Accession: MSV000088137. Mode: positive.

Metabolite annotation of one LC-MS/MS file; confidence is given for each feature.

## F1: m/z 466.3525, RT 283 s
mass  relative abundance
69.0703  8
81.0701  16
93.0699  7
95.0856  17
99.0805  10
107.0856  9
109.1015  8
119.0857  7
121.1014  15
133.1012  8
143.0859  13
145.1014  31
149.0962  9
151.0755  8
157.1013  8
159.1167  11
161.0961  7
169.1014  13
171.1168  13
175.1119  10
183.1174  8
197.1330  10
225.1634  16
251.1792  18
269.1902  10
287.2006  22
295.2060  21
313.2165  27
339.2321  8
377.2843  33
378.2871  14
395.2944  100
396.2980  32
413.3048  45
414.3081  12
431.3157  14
Likely formula C27H44O5 ([M+NH4]+, ion C27H48NO5+). Class: Steroids and steroid derivatives. (p = 0.96).
Annotated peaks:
- m/z 431.3157 C27H43O4+
- m/z 413.3048 C27H41O3+
- m/z 395.2944 C27H39O2+
- m/z 377.2843 C27H37O+
- m/z 251.1792 C19H23+
- m/z 225.1634 C17H21+
- m/z 197.1330 C15H17+
- m/z 183.1174 C14H15+
- m/z 175.1119 C12H15O+
- m/z 171.1168 C13H15+
- m/z 169.1014 C13H13+
- m/z 161.0961 C11H13O+
- m/z 159.1167 C12H15+
- m/z 157.1013 C12H13+
- m/z 151.0755 C9H11O2+
- m/z 149.0962 C10H13O+
- m/z 145.1014 C11H13+
- m/z 143.0859 C11H11+
- m/z 133.1012 C10H13+
- m/z 121.1014 C9H13+
- m/z 119.0857 C9H11+
- m/z 109.1015 C8H13+
- m/z 107.0856 C8H11+
- m/z 99.0805 C6H11O+
- m/z 95.0856 C7H11+
- m/z 93.0699 C7H9+
- m/z 81.0701 C6H9+
- m/z 69.0703 C5H9+
Possible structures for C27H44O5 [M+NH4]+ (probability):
- 3alpha,12alpha-Dihydroxy-7-oxo-5beta-cholestan-26-oic acid, CC(CCCC(C)C1CCC2C3C(=O)CC4CC(O)CCC4(C)C3CC(O)C12C)C(=O)O (15%)
- CC1(C)CCC(C(C)(O)C2CCC3(O)C4=CCC5CC(O)C(O)CC5(C)C4CCC23C)O1 (4%)
- not listed (81%)

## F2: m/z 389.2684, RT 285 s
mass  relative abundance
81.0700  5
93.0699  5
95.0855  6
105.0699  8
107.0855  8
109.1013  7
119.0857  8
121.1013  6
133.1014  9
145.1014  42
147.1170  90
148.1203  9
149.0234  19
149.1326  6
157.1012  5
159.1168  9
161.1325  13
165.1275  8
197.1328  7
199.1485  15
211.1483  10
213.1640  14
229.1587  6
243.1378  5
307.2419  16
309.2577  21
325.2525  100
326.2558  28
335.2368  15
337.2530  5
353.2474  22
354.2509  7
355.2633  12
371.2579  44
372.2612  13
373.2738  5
Ion formula C24H37O4+; adduct and structure open. Class: Steroids and steroid derivatives. (p = 1.00).
Annotated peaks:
- m/z 371.2579 C24H35O3+
- m/z 353.2474 C24H33O2+
- m/z 335.2368 C24H31O+
- m/z 325.2525 C23H33O+
- m/z 309.2577 C23H33+
- m/z 307.2419 C23H31+
- m/z 243.1378 C16H19O2+
- m/z 229.1587 C16H21O+
- m/z 213.1640 C16H21+
- m/z 211.1483 C16H19+
- m/z 199.1485 C15H19+
- m/z 197.1328 C15H17+
- m/z 165.1275 C11H17O+
- m/z 161.1325 C12H17+
- m/z 159.1168 C12H15+
- m/z 157.1012 C12H13+
- m/z 149.1326 C11H17+
- m/z 149.0234 C8H5O3+
- m/z 147.1170 C11H15+
- m/z 145.1014 C11H13+
- m/z 133.1014 C10H13+
- m/z 121.1013 C9H13+
- m/z 119.0857 C9H11+
- m/z 109.1013 C8H13+
- m/z 107.0855 C8H11+
- m/z 105.0699 C8H9+
- m/z 95.0855 C7H11+
- m/z 93.0699 C7H9+
- m/z 81.0700 C6H9+

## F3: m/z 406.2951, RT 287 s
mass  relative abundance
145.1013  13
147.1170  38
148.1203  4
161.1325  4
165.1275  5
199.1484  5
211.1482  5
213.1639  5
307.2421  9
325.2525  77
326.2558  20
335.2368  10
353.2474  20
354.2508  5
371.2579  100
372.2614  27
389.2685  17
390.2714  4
Likely formula C24H36O4 ([M+NH4]+, ion C24H40NO4+). Class: Steroids and steroid derivatives. (p = 0.98).
Annotated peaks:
- m/z 389.2685 C24H37O4+
- m/z 371.2579 C24H35O3+
- m/z 353.2474 C24H33O2+
- m/z 335.2368 C24H31O+
- m/z 325.2525 C23H33O+
- m/z 307.2421 C23H31+
- m/z 213.1639 C16H21+
- m/z 211.1482 C16H19+
- m/z 199.1484 C15H19+
- m/z 165.1275 C11H17O+
- m/z 161.1325 C12H17+
- m/z 147.1170 C11H15+
- m/z 145.1013 C11H13+
Possible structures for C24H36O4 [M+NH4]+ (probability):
- 3,12-Diketocholanic acid, CC(CCC(=O)O)C1CCC2C3CCC4CC(=O)CCC4(C)C3CC(=O)C12C (45%)
- 3,7-Diketocholanic acid, CC(CCC(=O)O)C1CCC2C3C(=O)CC4CC(=O)CCC4(C)C3CCC12C (7%)
- not listed (48%)

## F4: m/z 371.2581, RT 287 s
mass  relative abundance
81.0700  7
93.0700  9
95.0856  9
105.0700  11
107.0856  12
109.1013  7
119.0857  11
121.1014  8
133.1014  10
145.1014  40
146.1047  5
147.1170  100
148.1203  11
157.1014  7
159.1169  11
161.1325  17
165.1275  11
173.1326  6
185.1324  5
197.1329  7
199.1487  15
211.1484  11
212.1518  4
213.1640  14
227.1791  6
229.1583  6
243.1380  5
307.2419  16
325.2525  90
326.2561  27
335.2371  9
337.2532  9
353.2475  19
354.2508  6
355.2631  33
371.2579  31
Ion formula C24H35O3+; adduct and structure open. (p = 1.00).
Annotated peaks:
- m/z 371.2579 C24H35O3+ precursor
- m/z 353.2475 C24H33O2+
- m/z 335.2371 C24H31O+
- m/z 325.2525 C23H33O+
- m/z 307.2419 C23H31+
- m/z 243.1380 C16H19O2+
- m/z 229.1583 C16H21O+
- m/z 227.1791 C17H23+
- m/z 213.1640 C16H21+
- m/z 211.1484 C16H19+
- m/z 199.1487 C15H19+
- m/z 197.1329 C15H17+
- m/z 185.1324 C14H17+
- m/z 173.1326 C13H17+
- m/z 165.1275 C11H17O+
- m/z 161.1325 C12H17+
- m/z 159.1169 C12H15+
- m/z 157.1014 C12H13+
- m/z 147.1170 C11H15+
- m/z 145.1014 C11H13+
- m/z 133.1014 C10H13+
- m/z 121.1014 C9H13+
- m/z 119.0857 C9H11+
- m/z 109.1013 C8H13+
- m/z 107.0856 C8H11+
- m/z 105.0700 C8H9+
- m/z 95.0856 C7H11+
- m/z 93.0700 C7H9+
- m/z 81.0700 C6H9+

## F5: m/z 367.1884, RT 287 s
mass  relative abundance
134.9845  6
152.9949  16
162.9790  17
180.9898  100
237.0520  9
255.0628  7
Likely formula C16H31O7P ([M+H]+, ion C16H32O7P+). Class: Organic phosphonic acids and derivatives. (p = 0.94).
Annotated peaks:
- m/z 255.0628 C8H16O7P+
- m/z 237.0520 C8H14O6P+
- m/z 180.9898 C4H6O6P+
- m/z 162.9790 C4H4O5P+
- m/z 152.9949 C3H6O5P+
- m/z 134.9845 C3H4O4P+
Possible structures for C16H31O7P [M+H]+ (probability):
- CCCCOC(=O)CC(C(=O)O)P(=O)(OCCCC)OCCCC (in silico) (7%)
- CCCCOC(=O)CC(C(=O)OCCCC)P(=O)(OCC)OCC (in silico) (5%)
- not listed (88%)

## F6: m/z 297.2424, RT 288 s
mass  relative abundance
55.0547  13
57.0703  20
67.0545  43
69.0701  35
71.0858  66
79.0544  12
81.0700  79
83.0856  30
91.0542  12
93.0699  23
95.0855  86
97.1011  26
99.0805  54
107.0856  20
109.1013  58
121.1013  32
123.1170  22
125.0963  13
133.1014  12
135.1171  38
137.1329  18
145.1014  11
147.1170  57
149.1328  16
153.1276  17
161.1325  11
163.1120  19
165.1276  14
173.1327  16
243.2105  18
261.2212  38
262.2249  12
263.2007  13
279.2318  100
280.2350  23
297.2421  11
Ion formula C18H33O3+; adduct and structure open. (p = 1.00).
Annotated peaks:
- m/z 297.2421 C18H33O3+ precursor
- m/z 279.2318 C18H31O2+
- m/z 263.2007 C17H27O2+
- m/z 261.2212 C18H29O+
- m/z 243.2105 C18H27+
- m/z 165.1276 C11H17O+
- m/z 163.1120 C11H15O+
- m/z 161.1325 C12H17+
- m/z 153.1276 C10H17O+
- m/z 149.1328 C11H17+
- m/z 147.1170 C11H15+
- m/z 145.1014 C11H13+
- m/z 137.1329 C10H17+
- m/z 135.1171 C10H15+
- m/z 133.1014 C10H13+
- m/z 125.0963 C8H13O+
- m/z 123.1170 C9H15+
- m/z 121.1013 C9H13+
- m/z 109.1013 C8H13+
- m/z 107.0856 C8H11+
- m/z 99.0805 C6H11O+
- m/z 97.1011 C7H13+
- m/z 95.0855 C7H11+
- m/z 93.0699 C7H9+
- m/z 91.0542 C7H7+
- m/z 83.0856 C6H11+
- m/z 81.0700 C6H9+
- m/z 79.0544 C6H7+
- m/z 71.0858 C5H11+
- m/z 69.0701 C5H9+
- m/z 67.0545 C5H7+
- m/z 57.0703 C4H9+
- m/z 55.0547 C4H7+

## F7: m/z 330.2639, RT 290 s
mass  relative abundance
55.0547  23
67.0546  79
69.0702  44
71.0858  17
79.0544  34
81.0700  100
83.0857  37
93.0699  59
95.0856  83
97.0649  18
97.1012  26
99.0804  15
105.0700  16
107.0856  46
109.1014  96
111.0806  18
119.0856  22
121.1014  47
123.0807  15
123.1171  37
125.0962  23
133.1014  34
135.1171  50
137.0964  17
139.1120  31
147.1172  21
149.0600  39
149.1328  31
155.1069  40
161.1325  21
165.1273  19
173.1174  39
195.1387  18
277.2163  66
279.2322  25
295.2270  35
Likely formula C18H32O4 ([M+NH4]+, ion C18H36NO4+). (p = 0.97).
Annotated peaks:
- m/z 295.2270 C18H31O3+
- m/z 277.2163 C18H29O2+
- m/z 173.1174 C9H17O3+
- m/z 165.1273 C11H17O+
- m/z 161.1325 C12H17+
- m/z 155.1069 C9H15O2+
- m/z 149.1328 C11H17+
- m/z 149.0600 C9H9O2+
- m/z 147.1172 C11H15+
- m/z 139.1120 C9H15O+
- m/z 137.0964 C9H13O+
- m/z 135.1171 C10H15+
- m/z 133.1014 C10H13+
- m/z 125.0962 C8H13O+
- m/z 123.1171 C9H15+
- m/z 123.0807 C8H11O+
- m/z 121.1014 C9H13+
- m/z 119.0856 C9H11+
- m/z 111.0806 C7H11O+
- m/z 109.1014 C8H13+
- m/z 107.0856 C8H11+
- m/z 105.0700 C8H9+
- m/z 99.0804 C6H11O+
- m/z 97.1012 C7H13+
- m/z 97.0649 C6H9O+
- m/z 95.0856 C7H11+
- m/z 93.0699 C7H9+
- m/z 83.0857 C6H11+
- m/z 81.0700 C6H9+
- m/z 79.0544 C6H7+
- m/z 71.0858 C5H11+
- m/z 69.0702 C5H9+
- m/z 67.0546 C5H7+
- m/z 55.0547 C4H7+

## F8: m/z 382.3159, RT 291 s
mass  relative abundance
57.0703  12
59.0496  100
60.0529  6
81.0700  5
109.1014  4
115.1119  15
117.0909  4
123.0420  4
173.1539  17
Likely formula C19H40O6 ([M+NH4]+, ion C19H44NO6+). Class: Organooxygen compounds. (p = 0.96).
Annotated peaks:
- m/z 173.1539 C10H21O2+
- m/z 117.0909 C6H13O2+
- m/z 115.1119 C7H15O+
- m/z 109.1014 C8H13+
- m/z 81.0700 C6H9+
- m/z 59.0496 C3H7O+
- m/z 57.0703 C4H9+
Possible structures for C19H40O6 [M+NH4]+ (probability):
- 5,8,11,14-tetramethyl-4,7,10,13,16-pentaoxaicosan-2-ol, CCCCOCC(C)OCC(C)OCC(C)OCC(C)OCC(C)O (21%)
- CCCCOC(C)COC(C)COC(C)COC(C)COC(C)CO (10%)
- CC(C)COC(C)COC(C)COC(C)COC(C)COC(C)CO (6%)
- not listed (63%)

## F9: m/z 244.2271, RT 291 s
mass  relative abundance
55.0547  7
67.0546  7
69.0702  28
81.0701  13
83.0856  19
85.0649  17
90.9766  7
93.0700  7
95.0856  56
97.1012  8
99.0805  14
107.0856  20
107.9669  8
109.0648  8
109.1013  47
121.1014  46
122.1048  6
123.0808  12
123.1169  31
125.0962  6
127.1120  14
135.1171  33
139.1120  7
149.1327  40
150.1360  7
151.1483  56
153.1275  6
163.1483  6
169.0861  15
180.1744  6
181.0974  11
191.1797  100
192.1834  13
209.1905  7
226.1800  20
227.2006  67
Ion formula C14H30NO2+; adduct and structure open. (p = 1.00).
Annotated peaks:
- m/z 227.2006 C14H27O2+
- m/z 209.1905 C14H25O+
- m/z 191.1797 C14H23+
- m/z 180.1744 C12H22N+
- m/z 163.1483 C12H19+
- m/z 151.1483 C11H19+
- m/z 149.1327 C11H17+
- m/z 127.1120 C8H15O+
- m/z 125.0962 C8H13O+
- m/z 123.1169 C9H15+
- m/z 123.0808 C8H11O+
- m/z 121.1014 C9H13+
- m/z 109.1013 C8H13+
- m/z 109.0648 C7H9O+
- m/z 107.0856 C8H11+
- m/z 99.0805 C6H11O+
- m/z 97.1012 C7H13+
- m/z 95.0856 C7H11+
- m/z 93.0700 C7H9+
- m/z 85.0649 C5H9O+
- m/z 83.0856 C6H11+
- m/z 81.0701 C6H9+
- m/z 69.0702 C5H9+
- m/z 67.0546 C5H7+
- m/z 55.0547 C4H7+

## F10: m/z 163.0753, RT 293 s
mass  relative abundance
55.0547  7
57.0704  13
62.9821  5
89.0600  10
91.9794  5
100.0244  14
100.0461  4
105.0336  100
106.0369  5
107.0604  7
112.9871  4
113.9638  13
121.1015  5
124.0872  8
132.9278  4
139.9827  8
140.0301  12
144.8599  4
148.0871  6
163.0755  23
Ion formula C10H11O2+; adduct and structure open. (p = 0.94).
Annotated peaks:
- m/z 163.0755 C10H11O2+ precursor
- m/z 105.0336 C7H5O+
- m/z 55.0547 C4H7+

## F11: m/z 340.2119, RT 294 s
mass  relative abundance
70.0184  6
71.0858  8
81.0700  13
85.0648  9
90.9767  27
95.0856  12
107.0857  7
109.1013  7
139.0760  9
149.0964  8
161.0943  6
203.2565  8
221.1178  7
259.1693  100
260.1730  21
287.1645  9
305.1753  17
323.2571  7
Likely formula C18H26O5 ([M+NH4]+, ion C18H30NO5+). (p = 0.95).
Annotated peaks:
- m/z 305.1753 C18H25O4+
- m/z 287.1645 C18H23O3+
- m/z 259.1693 C17H23O2+
- m/z 221.1178 C13H17O3+
- m/z 149.0964 C10H13O+
- m/z 139.0760 C8H11O2+
- m/z 109.1013 C8H13+
- m/z 107.0857 C8H11+
- m/z 95.0856 C7H11+
- m/z 85.0648 C5H9O+
- m/z 81.0700 C6H9+
- m/z 71.0858 C5H11+

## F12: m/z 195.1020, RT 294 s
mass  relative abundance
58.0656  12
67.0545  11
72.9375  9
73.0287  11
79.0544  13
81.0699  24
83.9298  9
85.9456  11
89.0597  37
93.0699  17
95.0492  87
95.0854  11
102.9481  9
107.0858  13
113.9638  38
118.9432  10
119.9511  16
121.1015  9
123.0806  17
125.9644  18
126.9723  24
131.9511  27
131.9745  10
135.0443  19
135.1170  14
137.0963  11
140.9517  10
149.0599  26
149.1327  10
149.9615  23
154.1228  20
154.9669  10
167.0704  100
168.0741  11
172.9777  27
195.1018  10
Likely formula C11H14O3 ([M+H]+, ion C11H15O3+). (p = 0.98).
Annotated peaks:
- m/z 195.1018 C11H15O3+ precursor
- m/z 167.0704 C9H11O3+
- m/z 149.0599 C9H9O2+
- m/z 137.0963 C9H13O+
- m/z 135.0443 C8H7O2+
- m/z 123.0806 C8H11O+
- m/z 121.1015 C9H13+
- m/z 107.0858 C8H11+
- m/z 95.0854 C7H11+
- m/z 95.0492 C6H7O+
- m/z 93.0699 C7H9+
- m/z 81.0699 C6H9+
- m/z 79.0544 C6H7+
- m/z 73.0287 C3H5O2+
- m/z 67.0545 C5H7+
Possible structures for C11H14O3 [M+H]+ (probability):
- Ethyl 4-ethoxybenzoate, CCOC(=O)c1ccc(OCC)cc1 (41%)
- not listed (59%)

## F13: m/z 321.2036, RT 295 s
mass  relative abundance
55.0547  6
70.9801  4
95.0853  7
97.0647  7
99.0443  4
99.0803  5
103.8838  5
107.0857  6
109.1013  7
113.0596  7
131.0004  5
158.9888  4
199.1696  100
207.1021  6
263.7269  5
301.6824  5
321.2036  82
Ion formula C17H30NaO4+; adduct and structure open. This ion alone may not settle the call. (p = 0.95).
Annotated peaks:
- m/z 321.2036 C17H30NaO4+ precursor
- m/z 199.1696 C12H23O2+
- m/z 113.0596 C6H9O2+
- m/z 109.1013 C8H13+
- m/z 107.0857 C8H11+
- m/z 99.0803 C6H11O+
- m/z 99.0443 C5H7O2+
- m/z 97.0647 C6H9O+
- m/z 95.0853 C7H11+
- m/z 55.0547 C4H7+

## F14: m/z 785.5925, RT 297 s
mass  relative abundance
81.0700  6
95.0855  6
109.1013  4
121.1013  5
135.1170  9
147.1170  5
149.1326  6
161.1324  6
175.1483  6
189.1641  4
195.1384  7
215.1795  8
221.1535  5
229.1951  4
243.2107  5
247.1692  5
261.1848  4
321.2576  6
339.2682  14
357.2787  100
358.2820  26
Ion formula C48H81O8+; adduct and structure open. Class: Steroids and steroid derivatives. (p = 1.00).
Annotated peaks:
- m/z 357.2787 C24H37O2+
- m/z 339.2682 C24H35O+
- m/z 321.2576 C24H33+
- m/z 261.1848 C17H25O2+
- m/z 247.1692 C16H23O2+
- m/z 243.2107 C18H27+
- m/z 229.1951 C17H25+
- m/z 221.1535 C14H21O2+
- m/z 215.1795 C16H23+
- m/z 195.1384 C12H19O2+
- m/z 189.1641 C14H21+
- m/z 175.1483 C13H19+
- m/z 161.1324 C12H17+
- m/z 149.1326 C11H17+
- m/z 147.1170 C11H15+
- m/z 135.1170 C10H15+
- m/z 121.1013 C9H13+
- m/z 109.1013 C8H13+
- m/z 95.0855 C7H11+
- m/z 81.0700 C6H9+
Possible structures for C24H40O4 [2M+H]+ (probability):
- Deoxycholic acid, CC(CCC(=O)O)C1CCC2C3CCC4CC(O)CCC4(C)C3CC(O)C12C (30%)
- ChenoDeoxyCholic acid, CC(CCC(=O)O)C1CCC2C3C(O)CC4CC(O)CCC4(C)C3CCC12C (13%)
- Hyodeoxycholic acid, CC(CCC(=O)O)C1CCC2C3CC(O)C4CC(O)CCC4(C)C3CCC12C (5%)
- CC(CCC(=O)O)C1CCC2C3CCC4CC(O)CCC4(C)C3C(O)CC12C (4%)
- 1beta,3alpha-Dihydroxy-5beta-cholan-24-oic Acid, CC(CCC(=O)O)C1CCC2C3CCC4CC(O)CC(O)C4(C)C3CCC12C (3%)
- not listed (45%)

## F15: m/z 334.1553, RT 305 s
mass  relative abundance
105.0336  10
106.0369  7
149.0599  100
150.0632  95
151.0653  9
No confident match or formula.

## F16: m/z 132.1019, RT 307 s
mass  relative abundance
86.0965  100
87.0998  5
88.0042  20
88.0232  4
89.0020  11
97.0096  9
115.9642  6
Likely formula C6H13NO2 ([M+H]+, ion C6H14NO2+). Class: Carboxylic acids and derivatives. (p = 0.99).
Annotated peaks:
- m/z 86.0965 C5H12N+
Possible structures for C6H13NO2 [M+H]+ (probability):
- Leucine, CC(C)CC(N)C(=O)O (13%)
- Isoleucine, CCC(C)C(N)C(=O)O (6%)
- Norleucine, CCCCC(N)C(=O)O (4%)
- not listed (77%)

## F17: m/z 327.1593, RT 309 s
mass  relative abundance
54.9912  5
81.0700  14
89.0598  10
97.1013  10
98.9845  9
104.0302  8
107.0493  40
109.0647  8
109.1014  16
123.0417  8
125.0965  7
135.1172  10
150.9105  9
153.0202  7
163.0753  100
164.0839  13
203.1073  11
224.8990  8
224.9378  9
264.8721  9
Ion formula C20H23O4+; adduct and structure open. (p = 0.99).
Annotated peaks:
- m/z 203.1073 C13H15O2+
- m/z 164.0839 C10H12O2+•
- m/z 163.0753 C10H11O2+
- m/z 135.1172 C10H15+
- m/z 125.0965 C8H13O+
- m/z 109.1014 C8H13+
- m/z 109.0647 C7H9O+
- m/z 107.0493 C7H7O+
- m/z 97.1013 C7H13+
- m/z 81.0700 C6H9+

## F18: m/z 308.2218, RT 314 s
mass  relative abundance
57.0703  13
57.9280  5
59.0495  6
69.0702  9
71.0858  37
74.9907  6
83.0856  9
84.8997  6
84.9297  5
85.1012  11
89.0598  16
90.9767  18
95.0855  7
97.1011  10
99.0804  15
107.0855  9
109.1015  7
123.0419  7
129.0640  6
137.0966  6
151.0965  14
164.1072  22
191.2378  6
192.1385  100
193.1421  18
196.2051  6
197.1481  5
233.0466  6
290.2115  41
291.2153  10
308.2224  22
Ion formula C18H30NO3+; adduct and structure open. (p = 0.99).
Annotated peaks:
- m/z 308.2224 C18H30NO3+ precursor
- m/z 290.2115 C18H28NO2+
- m/z 192.1385 C12H18NO+
- m/z 164.1072 C10H14NO+
- m/z 137.0966 C9H13O+
- m/z 109.1015 C8H13+
- m/z 107.0855 C8H11+
- m/z 99.0804 C6H11O+
- m/z 97.1011 C7H13+
- m/z 95.0855 C7H11+
- m/z 85.1012 C6H13+
- m/z 83.0856 C6H11+
- m/z 71.0858 C5H11+
- m/z 69.0702 C5H9+
- m/z 59.0495 C3H7O+
- m/z 57.0703 C4H9+
